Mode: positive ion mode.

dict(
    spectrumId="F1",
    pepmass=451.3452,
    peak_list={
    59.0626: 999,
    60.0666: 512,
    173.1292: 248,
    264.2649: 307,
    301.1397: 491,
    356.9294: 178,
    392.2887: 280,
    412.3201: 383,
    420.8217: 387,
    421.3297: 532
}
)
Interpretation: No annotation. Retention 8.2 min.

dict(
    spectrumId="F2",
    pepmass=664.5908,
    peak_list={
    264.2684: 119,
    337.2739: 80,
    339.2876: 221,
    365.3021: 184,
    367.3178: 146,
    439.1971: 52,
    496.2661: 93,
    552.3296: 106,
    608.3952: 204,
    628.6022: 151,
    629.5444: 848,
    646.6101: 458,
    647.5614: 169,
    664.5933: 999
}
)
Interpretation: No confident match or formula. Retention 8.2 min.

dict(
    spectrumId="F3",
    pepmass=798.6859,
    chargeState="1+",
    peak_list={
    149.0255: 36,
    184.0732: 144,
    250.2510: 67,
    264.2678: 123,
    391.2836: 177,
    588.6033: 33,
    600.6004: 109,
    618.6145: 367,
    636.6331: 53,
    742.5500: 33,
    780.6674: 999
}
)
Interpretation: C47H92NO8+; most likely C47H91NO8 as [M+H]+. No structure assigned. Estimated probability 0.97. Retention 8.2 min.
Peaks:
184.0732 C9H12O4+•
264.2678 C18H34N+
391.2836 C24H39O4+
618.6145 C41H80NO2+
636.6331 C41H82NO3+
780.6674 C47H90NO7+ (H2O lost)

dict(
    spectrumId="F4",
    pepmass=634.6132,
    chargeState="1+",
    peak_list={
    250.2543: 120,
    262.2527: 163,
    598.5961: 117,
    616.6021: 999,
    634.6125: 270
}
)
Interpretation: C41H80NO3+; most likely C41H79NO3 as [M+H]+. No structure assigned. Estimated probability 0.99. Retention 8.3 min.
Peaks:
250.2543 C17H32N+
262.2527 C18H32N+
598.5961 C41H76NO+ (2 H2O lost)
616.6021 C41H78NO2+ (H2O lost)
634.6125 precursor

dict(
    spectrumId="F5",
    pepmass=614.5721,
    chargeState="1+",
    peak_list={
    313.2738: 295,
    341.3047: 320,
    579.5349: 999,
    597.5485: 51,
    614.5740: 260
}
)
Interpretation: Level 3: DG 16:0_18:0 | C37H72O5 | [M+NH4]+. Branching and the place of the chain on the backbone are not determined. Retention 8.4 min.
Peaks:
313.2738 C19H37O3+
341.3047 C21H41O3+
579.5349 C37H71O4+ (H2O + NH3 lost)
597.5485 C37H73O5+ (NH3 lost)
614.5740 precursor

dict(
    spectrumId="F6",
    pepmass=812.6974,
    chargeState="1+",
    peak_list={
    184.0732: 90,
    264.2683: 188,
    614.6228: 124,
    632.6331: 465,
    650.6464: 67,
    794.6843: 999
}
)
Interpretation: C48H94NO8+; most likely C48H93NO8 as [M+H]+. No structure assigned. Likely class: Sphingolipids. Estimated probability 1.00. Retention 8.4 min.
Peaks:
264.2683 C18H34N+
614.6228 C42H80NO+
632.6331 C42H82NO2+
650.6464 C42H84NO3+
794.6843 C48H92NO7+ (H2O lost)

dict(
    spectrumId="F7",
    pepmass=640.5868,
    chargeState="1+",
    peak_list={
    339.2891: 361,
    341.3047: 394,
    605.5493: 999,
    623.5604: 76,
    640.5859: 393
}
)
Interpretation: [M+NH4]+ of DG 18:0_18:1, C39H74O5 (rule-based lipid annotation). Retention 8.5 min.
Peaks:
339.2891 C21H39O3+
341.3047 C21H41O3+
605.5493 C39H73O4+ (H2O + NH3 lost)
623.5604 C39H75O5+ (NH3 lost)
640.5859 precursor

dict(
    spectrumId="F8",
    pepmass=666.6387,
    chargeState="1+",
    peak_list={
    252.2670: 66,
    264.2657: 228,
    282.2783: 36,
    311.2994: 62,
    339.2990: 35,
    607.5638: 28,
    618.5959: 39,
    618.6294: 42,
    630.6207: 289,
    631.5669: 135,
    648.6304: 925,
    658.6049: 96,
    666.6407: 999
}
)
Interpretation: [M+H]+ of Cer 42:1;O3, C42H83NO4. Estimated probability 0.96. Retention 8.7 min.
Peaks:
252.2670 C17H34N+
630.6207 C42H80NO2+ (2 H2O lost)
648.6304 C42H82NO3+ (H2O lost)
666.6407 precursor

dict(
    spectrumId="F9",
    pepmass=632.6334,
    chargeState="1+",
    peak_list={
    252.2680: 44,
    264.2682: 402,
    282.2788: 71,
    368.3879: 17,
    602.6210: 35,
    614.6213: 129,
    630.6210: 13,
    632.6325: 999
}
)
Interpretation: The ion is C42H82NO2+. Estimated probability 1.00. Retention 9.0 min.
Peaks:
252.2680 C17H34N+
264.2682 C18H34N+
282.2788 C18H36NO+
368.3879 C24H50NO+
602.6210 C41H80NO+ (CH2O lost)
614.6213 C42H80NO+ (H2O lost)
632.6325 precursor

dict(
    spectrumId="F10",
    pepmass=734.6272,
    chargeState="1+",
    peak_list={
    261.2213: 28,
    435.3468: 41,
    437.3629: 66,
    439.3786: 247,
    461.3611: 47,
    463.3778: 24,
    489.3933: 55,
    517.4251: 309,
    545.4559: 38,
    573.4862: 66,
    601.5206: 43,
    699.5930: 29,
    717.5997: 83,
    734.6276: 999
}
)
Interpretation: Lipid: TG 42:3 (C45H80O6, [M+NH4]+). Sum composition; the individual chains are not resolved. Retention 9.0 min.
Peaks:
261.2213 C18H29O+
435.3468 C27H47O4+
437.3629 C27H49O4+
439.3786 C27H51O4+
461.3611 C29H49O4+
463.3778 C29H51O4+
489.3933 C31H53O4+
517.4251 C33H57O4+
545.4559 C35H61O4+
573.4862 C37H65O4+
601.5206 C39H69O4+
699.5930 C45H79O5+ (H2O + NH3 lost)
717.5997 C45H81O6+ (NH3 lost)
734.6276 precursor

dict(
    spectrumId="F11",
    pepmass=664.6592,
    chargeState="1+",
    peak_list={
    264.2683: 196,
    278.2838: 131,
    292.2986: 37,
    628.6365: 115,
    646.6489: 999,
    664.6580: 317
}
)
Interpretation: C43H86NO3+; most likely C43H85NO3 as [M+H]+. No structure assigned. Estimated probability 0.99. Retention 9.1 min.
Peaks:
264.2683 C18H34N+
278.2838 C19H36N+
628.6365 C43H82NO+ (2 H2O lost)
646.6489 C43H84NO2+ (H2O lost)
664.6580 precursor

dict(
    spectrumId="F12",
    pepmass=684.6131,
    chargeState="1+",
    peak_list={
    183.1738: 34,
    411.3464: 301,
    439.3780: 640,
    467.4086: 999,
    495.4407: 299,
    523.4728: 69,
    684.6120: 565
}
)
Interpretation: Lipid: TG 38:0 (C41H78O6, [M+NH4]+). Retention 9.1 min.
Peaks:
411.3464 C25H47O4+
439.3780 C27H51O4+
467.4086 C29H55O4+
495.4407 C31H59O4+
523.4728 C33H63O4+
684.6120 precursor

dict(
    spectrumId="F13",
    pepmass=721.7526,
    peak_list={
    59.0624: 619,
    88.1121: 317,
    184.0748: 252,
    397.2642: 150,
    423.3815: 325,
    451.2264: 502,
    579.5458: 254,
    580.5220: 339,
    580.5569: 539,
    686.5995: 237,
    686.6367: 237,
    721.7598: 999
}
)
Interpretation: No annotation. Retention 9.1 min.

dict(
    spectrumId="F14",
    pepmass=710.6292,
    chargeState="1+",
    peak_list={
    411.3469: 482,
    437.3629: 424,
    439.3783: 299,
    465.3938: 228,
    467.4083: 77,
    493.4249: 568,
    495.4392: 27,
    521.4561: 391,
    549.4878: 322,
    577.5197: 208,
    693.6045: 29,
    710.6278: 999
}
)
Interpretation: Level 3: TG 40:1 | C43H80O6 | [M+NH4]+. Retention 9.2 min.
Peaks:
411.3469 C25H47O4+
437.3629 C27H49O4+
439.3783 C27H51O4+
465.3938 C29H53O4+
467.4083 C29H55O4+
493.4249 C31H57O4+
495.4392 C31H59O4+
521.4561 C33H61O4+
549.4878 C35H65O4+
577.5197 C37H69O4+
693.6045 C43H81O6+ (NH3 lost)
710.6278 precursor

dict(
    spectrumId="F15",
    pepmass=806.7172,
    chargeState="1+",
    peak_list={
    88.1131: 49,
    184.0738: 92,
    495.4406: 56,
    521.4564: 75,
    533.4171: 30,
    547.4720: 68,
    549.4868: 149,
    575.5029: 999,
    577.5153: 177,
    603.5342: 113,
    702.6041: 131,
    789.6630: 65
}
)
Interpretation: Lipid: TG 47:2 (C50H92O6, [M+NH4]+). Sum composition; the individual chains are not resolved. Retention 9.3 min.
Peaks:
88.1131 C5H14N+
495.4406 C31H59O4+
521.4564 C33H61O4+
547.4720 C35H63O4+
549.4868 C35H65O4+
575.5029 C37H67O4+
603.5342 C39H71O4+

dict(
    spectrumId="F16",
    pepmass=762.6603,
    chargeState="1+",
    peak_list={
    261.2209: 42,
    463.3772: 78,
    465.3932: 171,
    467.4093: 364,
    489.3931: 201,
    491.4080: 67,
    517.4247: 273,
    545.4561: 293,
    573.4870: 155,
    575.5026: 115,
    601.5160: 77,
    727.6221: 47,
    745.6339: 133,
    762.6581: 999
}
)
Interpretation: Level 3: TG 44:3 | C47H84O6 | [M+NH4]+. Retention 9.4 min.
Peaks:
261.2209 C18H29O+
463.3772 C29H51O4+
465.3932 C29H53O4+
467.4093 C29H55O4+
489.3931 C31H53O4+
491.4080 C31H55O4+
517.4247 C33H57O4+
545.4561 C35H61O4+
573.4870 C37H65O4+
575.5026 C37H67O4+
601.5160 C39H69O4+
727.6221 C47H83O5+ (H2O + NH3 lost)
745.6339 C47H85O6+ (NH3 lost)
762.6581 precursor

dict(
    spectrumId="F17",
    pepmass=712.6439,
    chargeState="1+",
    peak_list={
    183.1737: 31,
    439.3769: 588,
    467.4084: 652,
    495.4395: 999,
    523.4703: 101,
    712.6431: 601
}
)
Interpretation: Lipid: TG 40:0 (C43H82O6, [M+NH4]+). Retention 9.4 min.
Peaks:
439.3769 C27H51O4+
467.4084 C29H55O4+
495.4395 C31H59O4+
523.4703 C33H63O4+
712.6431 precursor

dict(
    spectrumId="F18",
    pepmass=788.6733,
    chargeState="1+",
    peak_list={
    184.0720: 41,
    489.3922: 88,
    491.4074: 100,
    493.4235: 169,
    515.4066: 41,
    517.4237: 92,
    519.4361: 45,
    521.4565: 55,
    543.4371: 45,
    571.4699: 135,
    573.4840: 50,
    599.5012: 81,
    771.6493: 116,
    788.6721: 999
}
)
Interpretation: Level 3: TG 46:4 | C49H86O6 | [M+NH4]+. Retention 9.4 min.
Peaks:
489.3922 C31H53O4+
491.4074 C31H55O4+
493.4235 C31H57O4+
515.4066 C33H55O4+
517.4237 C33H57O4+
521.4565 C33H61O4+
571.4699 C37H63O4+
573.4840 C37H65O4+
599.5012 C39H67O4+
771.6493 C49H87O6+ (NH3 lost)
788.6721 precursor

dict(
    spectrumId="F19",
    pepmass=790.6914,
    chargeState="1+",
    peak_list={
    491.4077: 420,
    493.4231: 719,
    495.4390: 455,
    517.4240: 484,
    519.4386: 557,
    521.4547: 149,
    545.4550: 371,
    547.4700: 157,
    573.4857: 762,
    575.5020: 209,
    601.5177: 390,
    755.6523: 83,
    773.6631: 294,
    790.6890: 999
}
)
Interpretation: [M+NH4]+ of TG 46:3, C49H88O6 (rule-based lipid annotation). Retention 9.7 min.
Peaks:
491.4077 C31H55O4+
493.4231 C31H57O4+
495.4390 C31H59O4+
517.4240 C33H57O4+
519.4386 C33H59O4+
521.4547 C33H61O4+
545.4550 C35H61O4+
547.4700 C35H63O4+
573.4857 C37H65O4+
575.5020 C37H67O4+
601.5177 C39H69O4+
755.6523 C49H87O5+ (H2O + NH3 lost)
773.6631 C49H89O6+ (NH3 lost)
790.6890 precursor

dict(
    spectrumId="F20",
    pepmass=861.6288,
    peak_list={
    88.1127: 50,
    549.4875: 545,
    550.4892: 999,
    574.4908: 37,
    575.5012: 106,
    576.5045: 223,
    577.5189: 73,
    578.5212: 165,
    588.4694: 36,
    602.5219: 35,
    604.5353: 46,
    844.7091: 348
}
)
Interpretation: No annotation. Retention 9.7 min.

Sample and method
Organism or sample type: Homo sapiens
Material: serum
Clinical group: fatty liver disease (NAFLD)
Time: 1 month
Method: positive mode QTOF
Treatment: subcutaneous leptin
Title: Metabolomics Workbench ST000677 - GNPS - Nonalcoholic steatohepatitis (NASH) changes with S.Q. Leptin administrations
